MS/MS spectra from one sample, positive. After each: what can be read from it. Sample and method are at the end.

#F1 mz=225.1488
strong (>30%): 99.044 [C5H7O2+] 119.086 [C9H11+] 121.101 123.081 139.076 [C8H11O2+] 149.096 [C10H13O+] 161.133 [C12H17+] 207.138 [C13H19O2+]
medium (5-30%): 69.034 [C4H5O+] 71.049 [C4H7O+] 81.070 [C6H9+] 85.065 [C5H9O+] 93.070 [C7H9+] 95.049 [C6H7O+] 95.086 [C7H11+] 97.065 [C6H9O+] 97.101 [C7H13+] 105.070 [C8H9+] 107.086 [C8H11+] 109.065 [C7H9O+] 109.101 [C8H13+] 111.081 [C7H11O+] 121.065 [C8H9O+] 125.096 135.081 [C9H11O+] 137.096 [C9H13O+] 143.107 [C8H15O2+] 147.117 [C11H15+] 161.096 [C11H13O+] 165.128 [C11H17O+] 167.070 [C9H11O3+] 167.107 [C10H15O2+] 179.107 [C11H15O2+] 179.143 [C12H19O+] 189.128 [C13H17O+] 225.146 [C13H21O3+ (precursor)]
Annotation?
The ion is C13H21O3+. (p = 1.00). tR 1.9 min.

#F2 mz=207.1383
strong (>30%): 149.096 [C10H13O+] 207.138 [C13H19O2+ (precursor)]
medium (5-30%): 69.034 [C4H5O+] 99.044 [C5H7O2+] 105.070 [C8H9+] 107.086 [C8H11+] 119.086 [C9H11+] 121.101 123.081 147.081 [C10H11O+] 147.117 [C11H15+] 150.100 161.060 161.096 [C11H13O+] 161.133 [C12H17+] 165.128 [C11H17O+] 189.091 189.128 [C13H17O+]
weak (<5%): 71.050 81.070 83.049 85.065 91.054 93.070 [C7H9+] 95.049 95.086 109.065 [C7H9O+] 121.065 123.117 131.086 [C10H11+] 133.101 135.081 137.096 145.102 165.091 179.107
Identity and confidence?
The ion is C13H19O2+. (p = 1.00). tR 1.9 min.

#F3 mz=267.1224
strong (>30%): 249.112 [C14H17O4+]
medium (5-30%): 83.049 [C5H7O+] 93.070 [C7H9+] 99.044 [C5H7O2+] 107.086 [C8H11+] 109.065 [C7H9O+] 127.075 [C7H11O2+] 129.070 [C10H9+] 131.086 [C10H11+] 149.096 [C10H13O+] 159.081 [C11H11O+] 161.096 [C11H13O+] 167.107 [C10H15O2+] 171.117 [C13H15+] 173.096 [C12H13O+] 187.075 [C12H11O2+] 189.091 [C12H13O2+] 189.127 [C13H17O+] 191.107 [C12H15O2+] 204.078 231.102 [C14H15O3+] 231.138 250.116
weak (<5%): 71.049 [C4H7O+] 97.065 99.080 [C6H11O+] 105.070 [C8H9+] 121.101 133.101 143.086 [C11H11+] 145.101 147.117 153.091 [C9H13O2+] 157.065 171.081 219.102 [C13H15O3+]
What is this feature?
C14H19O5+; most likely C14H18O5 as [M+H]+. No structure assigned. (p = 0.90). tR 2.1 min.

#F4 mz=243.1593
strong (>30%): 59.050 [C3H7O+]
medium (5-30%): 71.049 [C4H7O+] 85.065 [C5H9O+] 97.101 [C7H13+] 99.044 [C5H7O2+] 107.086 [C8H11+] 125.096 143.107 [C8H15O2+] 179.107 [C11H15O2+] 183.102 [C10H15O3+] 207.102
weak (<5%): 55.055 60.053 69.034 73.065 79.054 81.070 83.049 83.086 93.070 95.049 95.086 101.060 [C5H9O2+] 109.065 119.086 123.080 126.100 129.055 147.080 149.096 161.096 [C11H13O+] 165.091 189.091 207.137 208.105 225.113
Annotation?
The ion is C13H23O4+. (p = 0.96). tR 2.1 min.

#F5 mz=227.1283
strong (>30%): 71.049 [C4H7O+] 97.101 [C7H13+] 99.044 [C5H7O2+] 109.101 [C8H13+] 123.080 125.096 133.101 [C10H13+] 151.112 [C10H15O+] 209.154 227.128 [C12H19O4+ (precursor)]
medium (5-30%): 55.055 [C4H7+] 67.055 [C5H7+] 69.034 [C4H5O+] 79.054 [C6H7+] 81.070 [C6H9+] 83.086 [C6H11+] 85.065 [C5H9O+] 93.070 [C7H9+] 95.086 [C7H11+] 99.080 [C6H11O+] 105.070 [C8H9+] 107.086 [C8H11+] 109.065 [C7H9O+] 111.080 [C7H11O+] 119.086 [C9H11+] 121.101 127.075 [C7H11O2+] 127.112 [C8H15O+] 135.080 [C9H11O+] 149.133 [C11H17+] 153.091 [C9H13O2+] 167.143 173.133 189.112 [C9H17O4+] 191.143 210.157
Best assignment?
The ion is C12H19O4+. (p = 0.98). tR 2.1 min.

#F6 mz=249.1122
strong (>30%): 167.107 [C10H15O2+] 249.112 [C14H17O4+ (precursor)]
medium (5-30%): 95.086 [C7H11+] 99.044 [C5H7O2+] 107.086 [C8H11+] 129.070 [C10H9+] 131.086 [C10H11+] 133.101 [C10H13+] 149.096 [C10H13O+] 157.065 [C11H9O+] 159.081 [C11H11O+] 161.096 [C11H13O+] 163.112 [C11H15O+] 171.080 [C12H11O+] 187.076 [C12H11O2+] 189.091 [C12H13O2+] 189.127 195.102 [C11H15O3+] 204.079 [C12H12O3+•] 213.112 231.102 [C14H15O3+]
weak (<5%): 93.070 [C7H9+] 97.065 [C6H9O+] 105.070 [C8H9+] 109.065 [C7H9O+] 111.081 [C7H11O+] 121.101 143.086 [C11H11+] 145.102 [C11H13+] 164.143 168.110 173.096 [C12H13O+] 175.097 177.091 [C11H13O2+] 221.117 [C13H17O3+] 231.138
Which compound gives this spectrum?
The ion is C14H17O4+. (p = 1.00). tR 2.1 min.

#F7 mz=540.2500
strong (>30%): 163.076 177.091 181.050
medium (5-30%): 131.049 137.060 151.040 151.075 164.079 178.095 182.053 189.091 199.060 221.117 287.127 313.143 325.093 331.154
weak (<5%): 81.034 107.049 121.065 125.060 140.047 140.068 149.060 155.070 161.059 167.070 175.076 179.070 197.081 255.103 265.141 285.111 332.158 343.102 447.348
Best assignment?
No confident match or formula. tR 2.2 min.

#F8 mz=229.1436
strong (>30%): 67.055 [C5H7+] 109.101 [C8H13+] 229.144 [C12H21O4+ (precursor)]
medium (5-30%): 57.034 [C3H5O+] 81.070 [C6H9+] 83.086 [C6H11+] 95.086 [C7H11+] 110.105 119.086 [C9H11+] 137.096 [C9H13O+] 155.107 [C9H15O2+] 173.117 [C9H17O3+]
weak (<5%): 55.055 59.050 [C3H7O+] 68.058 69.070 71.050 [C4H7O+] 79.054 83.049 85.065 91.054 [C7H7+] 93.070 [C7H9+] 94.073 95.049 99.044 103.039 107.086 109.065 111.081 [C7H11O+] 121.101 122.105 123.080 156.110 164.116 174.121 193.123
What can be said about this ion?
C12H21O4+; most likely C12H20O4 as [M+H]+. No structure assigned. (p = 0.96). tR 2.3 min.

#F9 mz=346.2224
strong (>30%): 71.049 [C4H7O+] 81.070 [C6H9+] 93.070 [C7H9+] 95.049 [C6H7O+] 95.086 [C7H11+] 99.044 [C5H7O2+] 107.049 [C7H7O+] 107.086 [C8H11+] 123.081 125.060 [C7H9O2+] 125.096 137.060 [C8H9O2+] 141.091 [C8H13O2+] 143.107 [C8H15O2+] 153.091 [C9H13O2+] 183.102 [C10H15O3+] 209.117 211.133 [C12H19O3+] 293.174 [C17H25O4+] 311.185 [C17H27O5+]
medium (5-30%): 59.050 [C3H7O+] 85.065 [C5H9O+] 97.065 [C6H9O+] 97.101 [C7H13+] 109.065 [C7H9O+] 109.101 [C8H13+] 111.081 [C7H11O+] 121.101 127.075 [C7H11O2+] 149.096 [C10H13O+] 151.076 [C9H11O2+] 163.112 [C11H15O+] 165.091 [C10H13O2+] 169.086 [C9H13O3+] 187.097 [C9H15O4+] 275.164 [C17H23O3+]
Which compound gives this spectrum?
C17H32NO6+; most likely C17H28O6 as [M+NH4]+. No structure assigned. (p = 0.97). tR 2.3 min.

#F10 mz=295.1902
strong (>30%): 71.049 [C4H7O+] 93.070 [C7H9+] 95.086 [C7H11+] 99.044 [C5H7O2+] 99.081 [C6H11O+] 107.086 [C8H11+] 109.065 [C7H9O+] 111.081 [C7H11O+] 119.086 [C9H11+] 123.081 125.096 133.101 [C10H13+] 135.081 [C9H11O+] 137.096 [C9H13O+] 149.096 [C10H13O+] 153.091 [C9H13O2+] 159.117 [C12H15+] 173.133 [C13H17+] 201.127 [C14H17O+]
medium (5-30%): 81.070 [C6H9+] 105.070 [C8H9+] 109.101 [C8H13+] 121.101 125.060 [C7H9O2+] 127.075 [C7H11O2+] 141.091 [C8H13O2+] 149.133 [C11H17+] 157.101 [C12H13+] 165.091 [C10H13O2+] 177.128 [C12H17O+] 193.122 [C12H17O2+] 199.148 [C15H19+] 201.164 [C15H21+] 211.133 [C12H19O3+] 259.170 [C17H23O2+] 277.180 [C17H25O3+]
Which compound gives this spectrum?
C17H27O4+; most likely C17H26O4 as [M+H]+. No structure assigned. (p = 0.82). tR 2.3 min.

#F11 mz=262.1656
strong (>30%): 245.138 [C12H21O5+]
medium (5-30%): 71.048 [C4H7O+] 73.064 [C4H9O+] 81.069 93.069 95.084 97.064 99.079 105.069 107.084 119.086 [C9H11+] 121.101 123.081 133.101 [C10H13+] 135.117 [C10H15+] 139.112 [C9H15O+] 145.101 [C11H13+] 147.117 [C11H15+] 163.112 [C11H15O+] 165.128 [C11H17O+] 181.122 [C11H17O2+] 183.138 [C11H19O2+] 227.128 [C12H19O4+] 246.142
weak (<5%): 79.053 [C6H7+] 85.064 95.048 99.043 109.065 [C7H9O+] 109.100 111.080 [C7H11O+] 125.060 135.080 [C9H11O+] 137.133 [C10H17+] 184.142 243.121
What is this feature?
C12H24NO5+; most likely C12H20O5 as [M+NH4]+. No structure assigned. (p = 0.98). tR 2.3 min.

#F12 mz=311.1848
strong (>30%): 125.060 [C7H9O2+] 125.096 209.118 [C12H17O3+]
medium (5-30%): 69.034 [C4H5O+] 71.050 [C4H7O+] 81.070 [C6H9+] 93.070 [C7H9+] 95.049 [C6H7O+] 95.086 [C7H11+] 97.065 [C6H9O+] 99.044 [C5H7O2+] 99.081 [C6H11O+] 107.086 [C8H11+] 109.065 [C7H9O+] 109.101 [C8H13+] 111.081 [C7H11O+] 119.086 [C9H11+] 121.065 [C8H9O+] 121.101 123.081 127.075 [C7H11O2+] 127.112 [C8H15O+] 133.101 [C10H13+] 135.117 [C10H15+] 145.101 [C11H13+] 149.096 [C10H13O+] 153.091 [C9H13O2+] 163.112 [C11H15O+] 165.091 [C10H13O2+] 181.123 [C11H17O2+] 183.102 [C10H15O3+] 191.107 [C12H15O2+] 210.121 275.164 [C17H23O3+] 293.175 [C17H25O4+] 311.183 [C17H27O5+ (precursor)]
Which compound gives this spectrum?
The ion is C17H27O5+. Another ion of the same compound would help confirm this. (p = 0.96). tR 2.4 min.

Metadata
Organism or sample type: Homo sapiens
Instrument: Q Exactive
Method: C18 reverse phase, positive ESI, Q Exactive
Material: arm skin swab
Extract: ethanol-water (9:1)
Time: day 2
MassIVE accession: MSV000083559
